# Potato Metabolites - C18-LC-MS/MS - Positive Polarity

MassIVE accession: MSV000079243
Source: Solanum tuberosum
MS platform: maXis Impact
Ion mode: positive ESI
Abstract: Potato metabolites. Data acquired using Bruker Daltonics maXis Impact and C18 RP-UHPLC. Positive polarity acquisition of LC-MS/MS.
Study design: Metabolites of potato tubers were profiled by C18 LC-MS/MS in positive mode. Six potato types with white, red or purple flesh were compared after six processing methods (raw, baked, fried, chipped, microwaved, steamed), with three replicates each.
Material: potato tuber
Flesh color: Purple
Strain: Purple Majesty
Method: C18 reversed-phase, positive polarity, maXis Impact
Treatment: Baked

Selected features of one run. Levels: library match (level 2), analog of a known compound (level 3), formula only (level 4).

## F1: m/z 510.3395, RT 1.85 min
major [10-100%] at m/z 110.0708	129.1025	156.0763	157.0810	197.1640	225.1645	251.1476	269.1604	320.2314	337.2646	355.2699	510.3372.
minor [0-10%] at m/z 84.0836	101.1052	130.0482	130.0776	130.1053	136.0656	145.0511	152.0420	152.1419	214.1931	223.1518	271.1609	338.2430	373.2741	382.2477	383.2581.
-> Likely formula C24H43N7O5 ([M+H]+, ion C24H44N7O5+). Likely class: Polypeptides. Estimated probability 0.95.
Peak formulas, by exact mass: m/z 110.0708 C5H8N3+ | m/z 145.0511 C7H5N4+ | m/z 156.0763 C6H10N3O2+ | m/z 197.1640 C11H21N2O+ | m/z 223.1518 C6H19N6O3+ | m/z 225.1645 C17H21+ | m/z 269.1604 C12H21N4O3+ | m/z 338.2430 C18H32N3O3+ | m/z 355.2699 C18H35N4O3+ | m/z 383.2581 C21H31N6O+ | m/z 510.3372 precursor

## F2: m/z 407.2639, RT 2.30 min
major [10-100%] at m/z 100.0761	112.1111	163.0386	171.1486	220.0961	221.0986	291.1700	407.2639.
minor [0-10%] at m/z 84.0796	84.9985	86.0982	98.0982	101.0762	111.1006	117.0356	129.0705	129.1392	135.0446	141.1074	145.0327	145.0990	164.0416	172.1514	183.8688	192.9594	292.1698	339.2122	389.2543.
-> Likely formula C21H34N4O4 ([M+H]+, ion C21H35N4O4+). Estimated probability 0.96.
Peak formulas, by exact mass: m/z 100.0761 C5H10NO+ | m/z 112.1111 C7H14N+ | m/z 163.0386 C9H7O3+ | m/z 171.1486 C9H19N2O+ | m/z 220.0961 C12H14NO3+ | m/z 291.1700 C16H23N2O3+ | m/z 292.1698 C20H22NO+ | m/z 389.2543 C21H33N4O3+ (H2O lost) | m/z 407.2639 precursor

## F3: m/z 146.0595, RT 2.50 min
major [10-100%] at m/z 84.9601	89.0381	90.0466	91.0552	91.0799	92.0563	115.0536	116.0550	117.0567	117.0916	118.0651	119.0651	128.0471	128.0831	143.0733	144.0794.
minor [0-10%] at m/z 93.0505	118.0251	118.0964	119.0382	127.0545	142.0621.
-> Ion formula C9H8NO+; adduct and structure open. Likely class: Indoles and derivatives. Estimated probability 1.00.
Peak formulas, by exact mass: m/z 89.0381 C7H5+ (C2H3NO lost) | m/z 91.0552 C7H7+ (C2HNO lost) | m/z 118.0651 C8H8N+ (CO lost)

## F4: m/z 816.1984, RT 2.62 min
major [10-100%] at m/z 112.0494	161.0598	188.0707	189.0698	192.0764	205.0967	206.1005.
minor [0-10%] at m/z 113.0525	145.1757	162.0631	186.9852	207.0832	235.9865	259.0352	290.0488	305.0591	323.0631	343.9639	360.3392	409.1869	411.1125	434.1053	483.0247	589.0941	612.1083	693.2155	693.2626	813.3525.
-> No annotation.

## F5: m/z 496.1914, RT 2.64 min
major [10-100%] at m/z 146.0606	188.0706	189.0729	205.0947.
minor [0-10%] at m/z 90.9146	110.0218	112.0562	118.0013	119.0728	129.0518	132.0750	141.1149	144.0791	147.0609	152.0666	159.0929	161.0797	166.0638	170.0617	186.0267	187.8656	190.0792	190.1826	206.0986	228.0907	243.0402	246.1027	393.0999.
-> Ion formula C22H30N3O10+; adduct and structure open. Likely class: Carboxylic acids and derivatives. Estimated probability 0.91.
Peak formulas, by exact mass: m/z 146.0606 C9H8NO+ | m/z 159.0929 C10H11N2+ | m/z 188.0706 C11H10NO2+

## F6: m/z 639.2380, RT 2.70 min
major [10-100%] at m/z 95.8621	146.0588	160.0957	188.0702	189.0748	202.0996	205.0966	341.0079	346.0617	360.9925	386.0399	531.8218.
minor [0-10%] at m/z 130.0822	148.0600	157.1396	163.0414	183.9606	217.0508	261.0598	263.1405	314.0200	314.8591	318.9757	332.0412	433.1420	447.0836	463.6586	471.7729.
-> No annotation.

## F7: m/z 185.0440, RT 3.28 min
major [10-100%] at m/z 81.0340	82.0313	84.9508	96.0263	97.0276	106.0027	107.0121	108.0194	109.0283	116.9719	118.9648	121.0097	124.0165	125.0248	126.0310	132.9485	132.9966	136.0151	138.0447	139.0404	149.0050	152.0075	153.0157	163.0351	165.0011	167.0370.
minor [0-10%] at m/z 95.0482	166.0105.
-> Ion formula C8H9O5+; adduct and structure open. Estimated probability 1.00.
Peak formulas, by exact mass: m/z 81.0340 C5H5O+ | m/z 95.0482 C6H7O+ (C2H2O4 lost) | m/z 97.0276 C5H5O2+ (C3H4O3 lost) | m/z 109.0283 C6H5O2+ (C2H4O3 lost)
Candidates for C8H8O5 [M+H]+, with the chance of each: 4-O-methylgallic acid, COc1c(O)cc(C(=O)O)cc1O: 36% | 3-O-methylgallic acid, COc1cc(C(=O)O)cc(O)c1O: 24% | COC1=CC(O)(C(=O)O)C(=O)C=C1: 3% | something else: 37%

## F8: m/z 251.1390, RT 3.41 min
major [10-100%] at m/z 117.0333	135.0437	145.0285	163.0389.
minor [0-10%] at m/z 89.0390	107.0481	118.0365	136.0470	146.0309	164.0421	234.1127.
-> Ion formula C13H19N2O3+; adduct and structure open. Likely class: Cinnamic acids and derivatives. Estimated probability 1.00.
Peak formulas, by exact mass: m/z 89.0390 C7H5+ | m/z 117.0333 C8H5O+ | m/z 135.0437 C8H7O2+ | m/z 163.0389 C9H7O3+ (C4H12N2 lost)

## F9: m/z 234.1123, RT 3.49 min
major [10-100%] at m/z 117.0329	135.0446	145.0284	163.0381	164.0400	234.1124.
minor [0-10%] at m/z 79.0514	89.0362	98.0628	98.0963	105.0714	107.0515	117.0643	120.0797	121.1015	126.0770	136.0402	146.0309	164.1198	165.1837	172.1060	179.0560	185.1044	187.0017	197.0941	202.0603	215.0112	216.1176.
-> Ion formula C13H16NO3+; adduct and structure open. Likely class: Cinnamic acids and derivatives. Estimated probability 1.00.
Peak formulas, by exact mass: m/z 98.0963 C6H12N+ | m/z 117.0329 C8H5O+ | m/z 121.1015 C9H13+ | m/z 135.0446 C8H7O2+ (C5H9NO lost) | m/z 136.0402 C7H6NO2+ (C6H10O lost) | m/z 145.0284 C9H5O2+ (C4H11NO lost) | m/z 163.0381 C9H7O3+ (C4H9N lost) | m/z 234.1124 precursor

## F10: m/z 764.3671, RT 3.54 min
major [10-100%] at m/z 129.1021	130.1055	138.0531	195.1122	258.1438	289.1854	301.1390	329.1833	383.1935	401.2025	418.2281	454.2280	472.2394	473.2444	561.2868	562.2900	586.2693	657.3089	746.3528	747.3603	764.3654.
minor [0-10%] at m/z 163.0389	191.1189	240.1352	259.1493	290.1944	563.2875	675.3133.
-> Likely formula C31H53N7O15 ([M+H]+, ion C31H54N7O15+). Likely class: Polypeptides. Estimated probability 1.00.
Peak formulas, by exact mass: m/z 163.0389 C9H7O3+ | m/z 191.1189 C11H15N2O+ | m/z 195.1122 C10H15N2O2+ | m/z 240.1352 C11H18N3O3+ | m/z 657.3089 C28H45N6O12+ | m/z 675.3133 C29H47N4O14+ (C2H7N3O lost) | m/z 746.3528 C31H52N7O14+ (H2O lost) | m/z 764.3654 precursor
Candidates for C31H53N7O15 [M+H]+, with the chance of each: CC(=O)NC1C(O)OC(CO)C(O)C1OC(C)C(=O)NC(C)C(=O)NC(CCC(=O)NC(CCCCN)C(=O)NC(C)C(=O)NC(C)C(=O)O)C(=O)O: 52% | something else: 48%

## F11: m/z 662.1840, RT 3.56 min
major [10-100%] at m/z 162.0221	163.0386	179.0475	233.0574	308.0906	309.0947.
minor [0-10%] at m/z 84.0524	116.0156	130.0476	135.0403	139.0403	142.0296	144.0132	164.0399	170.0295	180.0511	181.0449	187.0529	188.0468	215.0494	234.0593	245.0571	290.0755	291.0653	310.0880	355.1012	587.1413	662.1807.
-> Ion formula C26H36N3O15S+; adduct and structure open. Likely class: Carboxylic acids and derivatives. Estimated probability 0.92.
Peak formulas, by exact mass: m/z 116.0156 C4H6NOS+ | m/z 144.0132 CH6NO7+ | m/z 162.0221 C5H8NO3S+ | m/z 163.0386 C9H7O3+ | m/z 170.0295 C3H8NO7+ | m/z 181.0449 C4H9N2O6+ | m/z 662.1807 precursor

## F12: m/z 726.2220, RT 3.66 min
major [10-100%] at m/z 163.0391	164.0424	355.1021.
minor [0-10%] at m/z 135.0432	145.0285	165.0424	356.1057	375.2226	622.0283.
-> Likely formula C32H36O18 ([M+NH4]+, ion C32H40NO18+). Likely class: Organooxygen compounds. Estimated probability 0.94.
Peak formulas, by exact mass: m/z 163.0391 C9H7O3+ | m/z 355.1021 C16H19O9+

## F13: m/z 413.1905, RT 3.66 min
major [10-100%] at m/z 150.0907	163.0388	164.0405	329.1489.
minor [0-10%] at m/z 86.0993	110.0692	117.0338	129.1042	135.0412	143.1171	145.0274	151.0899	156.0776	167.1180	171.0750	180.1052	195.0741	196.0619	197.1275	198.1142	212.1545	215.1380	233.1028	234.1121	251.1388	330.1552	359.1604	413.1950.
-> Likely formula C19H28N2O8 ([M+H]+, ion C19H29N2O8+). Likely class: Cinnamic acids and derivatives. Estimated probability 0.93.
Peak formulas, by exact mass: m/z 135.0412 C3H7N2O4+ | m/z 145.0274 C9H5O2+ | m/z 150.0907 C9H12NO+ | m/z 163.0388 C9H7O3+ | m/z 234.1121 C13H16NO3+ | m/z 329.1489 C18H21N2O4+ (CH8O4 lost) | m/z 413.1950 precursor
Candidates for C19H28N2O8 [M+H]+, with the chance of each: O=C(C=Cc1ccc(O)c(O)c1)NCCCCNCC(=O)C(O)C(O)C(O)CO (in silico): 18% | something else: 82%

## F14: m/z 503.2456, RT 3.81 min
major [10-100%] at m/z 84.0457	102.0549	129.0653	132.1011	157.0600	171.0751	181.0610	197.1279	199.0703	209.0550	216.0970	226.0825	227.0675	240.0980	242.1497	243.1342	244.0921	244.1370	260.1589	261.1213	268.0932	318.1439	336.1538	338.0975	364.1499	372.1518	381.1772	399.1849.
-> Likely formula C20H34N6O9 ([M+H]+, ion C20H35N6O9+). Likely class: Polypeptides. Estimated probability 0.96.
Peak formulas, by exact mass: m/z 84.0457 C4H6NO+ | m/z 102.0549 C4H8NO2+ | m/z 129.0653 C5H9N2O2+ | m/z 132.1011 C6H14NO2+ | m/z 157.0600 C6H9N2O3+ | m/z 181.0610 C8H9N2O3+ | m/z 197.1279 C10H17N2O2+ | m/z 199.0703 C8H11N2O4+ | m/z 209.0550 C9H9N2O4+ | m/z 216.0970 C8H14N3O4+ | m/z 226.0825 C9H12N3O4+ | m/z 240.0980 C10H14N3O4+ | m/z 242.1497 C11H20N3O3+ | m/z 244.0921 C9H14N3O5+ | m/z 268.0932 C11H14N3O5+ | m/z 364.1499 C17H22N3O6+ | m/z 372.1518 C14H22N5O7+ | m/z 381.1772 C17H25N4O6+

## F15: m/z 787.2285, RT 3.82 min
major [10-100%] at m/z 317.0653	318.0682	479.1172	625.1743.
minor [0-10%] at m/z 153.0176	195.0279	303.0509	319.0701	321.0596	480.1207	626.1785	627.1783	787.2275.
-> Ion formula C34H43O21+; adduct and structure open. Likely class: Flavonoids. Estimated probability 1.00.
Peak formulas, by exact mass: m/z 317.0653 C16H13O7+ | m/z 479.1172 C22H23O12+ | m/z 625.1743 C28H33O16+ | m/z 787.2275 precursor
Candidates, with the chance of each: COc1cc(-c2oc3cc(OC4OC(COC5OC(C)C(O)C(O)C5O)C(O)C(O)C4O)cc(O)c3c(=O)c2OC2OC(CO)C(O)C(O)C2O)ccc1O as [M+H]+: 12% | COc1cc(-c2oc3cc(OC4OC(CO)C(O)C(O)C4O)cc(O)c3c(=O)c2OC2OC(COC3OC(C)C(O)C(O)C3O)C(O)C(O)C2O)ccc1O as [M+H]+: 8% | COc1ccc(-c2oc3cc(OC4OC(CO)C(O)C(O)C4O)cc(O)c3c(=O)c2OC2OC(COC3OC(C)C(O)C(O)C3O)C(O)C(O)C2O)cc1O as [M+H]+: 7% | COc1cc(-c2[o+]c3cc(O)cc(OC4OC(CO)C(O)C(O)C4O)c3cc2OC2OC(COC3OC(C)C(O)C(O)C3O)C(O)C(O)C2O)cc(O)c1O as [M]+: 7% | something else: 66%

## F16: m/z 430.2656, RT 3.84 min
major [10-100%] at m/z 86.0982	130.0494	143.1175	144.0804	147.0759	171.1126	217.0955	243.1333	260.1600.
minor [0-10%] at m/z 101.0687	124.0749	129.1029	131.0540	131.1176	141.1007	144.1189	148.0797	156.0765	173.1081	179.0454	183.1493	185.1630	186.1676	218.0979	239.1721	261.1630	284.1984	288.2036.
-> Likely formula C19H35N5O6 ([M+H]+, ion C19H36N5O6+). Estimated probability 0.95.
Peak formulas, by exact mass: m/z 124.0749 C7H10NO+ | m/z 130.0494 C5H8NO3+ | m/z 131.1176 C6H15N2O+ | m/z 143.1175 C7H15N2O+ | m/z 144.0804 C10H10N+ | m/z 147.0759 C5H11N2O3+ | m/z 171.1126 C8H15N2O2+ | m/z 183.1493 C10H19N2O+ | m/z 243.1333 C11H19N2O4+ | m/z 260.1600 C11H22N3O4+ | m/z 288.2036 C12H26N5O3+

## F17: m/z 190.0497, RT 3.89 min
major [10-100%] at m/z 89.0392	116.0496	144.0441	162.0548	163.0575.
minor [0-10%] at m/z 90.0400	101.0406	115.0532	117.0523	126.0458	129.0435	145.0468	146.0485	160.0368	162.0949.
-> Formula C10H7NO3, ion [M+H]+. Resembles Kynurenic acid (O=C(O)c1cc(=O)c2ccccc2[nH]1) but not peak for peak; possibly an isomer. The spectrum does not separate it from 1-oxo-1,2-dihydroisoquinoline-3-carboxylic acid (O=C(O)c1cc2ccccc2c(=O)[nH]1). Class: Organoheterocyclic compounds / Quinolines and derivatives.
Peak formulas, by exact mass: m/z 89.0392 C7H5+ | m/z 116.0496 C8H6N+ (C2H2O3 lost) | m/z 144.0441 C9H6NO+ (CH2O2 lost) | m/z 162.0548 C9H8NO2+ (CO lost)

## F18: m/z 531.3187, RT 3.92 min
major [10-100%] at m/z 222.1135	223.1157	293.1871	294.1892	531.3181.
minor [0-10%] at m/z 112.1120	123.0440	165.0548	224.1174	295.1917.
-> Ion formula C28H43N4O6+; adduct and structure open. Likely class: Phenols. Estimated probability 1.00.
Peak formulas, by exact mass: m/z 165.0548 C9H9O3+ | m/z 222.1135 C12H16NO3+ | m/z 293.1871 C16H25N2O3+ | m/z 531.3181 precursor

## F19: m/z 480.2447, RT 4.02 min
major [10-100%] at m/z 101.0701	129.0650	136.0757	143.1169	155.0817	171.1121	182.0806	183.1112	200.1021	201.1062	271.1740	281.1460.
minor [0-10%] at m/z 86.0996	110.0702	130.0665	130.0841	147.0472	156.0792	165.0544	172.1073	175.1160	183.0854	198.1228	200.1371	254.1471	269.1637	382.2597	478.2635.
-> Likely formula C22H33N5O7 ([M+H]+, ion C22H34N5O7+). Likely class: Polypeptides. Estimated probability 0.94.
Peak formulas, by exact mass: m/z 101.0701 C4H9N2O+ | m/z 110.0702 C5H8N3+ | m/z 129.0650 C5H9N2O2+ | m/z 136.0757 C8H10NO+ | m/z 143.1169 C7H15N2O+ | m/z 155.0817 C7H11N2O2+ | m/z 165.0544 C9H9O3+ | m/z 171.1121 C8H15N2O2+ | m/z 172.1073 C7H14N3O2+ | m/z 182.0806 C9H12NO3+ | m/z 198.1228 C9H16N3O2+ | m/z 200.1021 C8H14N3O3+ | m/z 269.1637 C17H21N2O+ | m/z 271.1740 C12H23N4O3+ | m/z 281.1460 C9H21N4O6+
Candidates for C22H33N5O7 [M+H]+, with the chance of each: CC(N)C(=O)NCC(=O)NC(C)C(=O)NC(C(=O)NC(Cc1ccc(O)cc1)C(=O)O)C(C)C (in silico): 13% | CC(NC(=O)C(N)CCC(N)=O)C(=O)NC(C(=O)NC(Cc1ccc(O)cc1)C(=O)O)C(C)C (in silico): 4% | something else: 83%

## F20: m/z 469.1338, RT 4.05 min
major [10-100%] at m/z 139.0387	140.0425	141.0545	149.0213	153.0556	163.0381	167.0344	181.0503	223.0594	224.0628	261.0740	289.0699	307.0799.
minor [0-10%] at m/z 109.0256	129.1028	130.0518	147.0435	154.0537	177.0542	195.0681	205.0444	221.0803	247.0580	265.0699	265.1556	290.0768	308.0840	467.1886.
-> Likely formula C21H24O12 ([M+H]+, ion C21H25O12+). Estimated probability 0.97.
Peak formulas, by exact mass: m/z 139.0387 C7H7O3+ | m/z 141.0545 C7H9O3+ | m/z 147.0435 C9H7O2+ | m/z 153.0556 C8H9O3+ | m/z 163.0381 C9H7O3+ | m/z 167.0344 C8H7O4+ | m/z 177.0542 C10H9O3+ | m/z 181.0503 C9H9O4+ | m/z 221.0803 C12H13O4+ | m/z 223.0594 C11H11O5+ | m/z 247.0580 C13H11O5+ | m/z 261.0740 C14H13O5+ | m/z 265.0699 C13H13O6+ | m/z 289.0699 C15H13O6+ | m/z 307.0799 C15H15O7+

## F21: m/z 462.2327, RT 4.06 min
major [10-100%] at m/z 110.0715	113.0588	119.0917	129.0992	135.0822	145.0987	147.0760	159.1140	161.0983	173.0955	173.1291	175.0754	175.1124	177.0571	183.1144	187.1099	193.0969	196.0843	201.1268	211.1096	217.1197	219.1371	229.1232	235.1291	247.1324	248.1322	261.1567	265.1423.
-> Ion formula C21H36NO10+; adduct and structure open. Estimated probability 0.96.
Peak formulas, by exact mass: m/z 113.0588 C6H9O2+ | m/z 173.0955 C12H13O+ | m/z 175.0754 C11H11O2+ | m/z 175.1124 C12H15O+ | m/z 201.1268 C14H17O+ | m/z 219.1371 C14H19O2+ | m/z 229.1232 C15H17O2+ | m/z 247.1324 C15H19O3+ | m/z 265.1423 C15H21O4+

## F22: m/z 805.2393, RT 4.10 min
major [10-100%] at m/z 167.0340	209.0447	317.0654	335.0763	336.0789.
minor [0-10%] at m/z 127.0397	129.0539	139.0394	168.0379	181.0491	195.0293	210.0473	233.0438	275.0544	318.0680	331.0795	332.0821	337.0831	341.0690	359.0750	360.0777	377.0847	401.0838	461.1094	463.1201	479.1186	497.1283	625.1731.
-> Likely formula C34H44O22 ([M+H]+, ion C34H45O22+). Likely class: Flavonoids. Estimated probability 0.99.
Peak formulas, by exact mass: m/z 167.0340 C8H7O4+ | m/z 209.0447 C10H9O5+ | m/z 317.0654 C16H13O7+ | m/z 335.0763 C16H15O8+ | m/z 359.0750 C18H15O8+ | m/z 479.1186 C22H23O12+
